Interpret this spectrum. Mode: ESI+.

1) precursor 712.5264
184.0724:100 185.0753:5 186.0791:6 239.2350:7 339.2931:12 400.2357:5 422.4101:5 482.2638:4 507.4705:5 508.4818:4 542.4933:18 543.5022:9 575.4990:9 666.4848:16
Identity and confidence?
[M+H]+ of PC O-32:4, C40H74NO7P (rule-based lipid annotation). Sum composition; the individual chains are not resolved. RT 9.7 min.

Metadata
Sample origin: Homo sapiens
Mass spectrometer: maXis
Study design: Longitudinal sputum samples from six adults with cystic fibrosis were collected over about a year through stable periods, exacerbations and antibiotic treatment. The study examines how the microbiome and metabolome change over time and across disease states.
This injection: method: Bruker maXis Impact II, C18 reversed-phase LC-MS/MS; material: sputum; clinical group: cystic fibrosis; extract: ethyl acetate and methanol
Study: Longitudinal CF Sputum Samples
Accession: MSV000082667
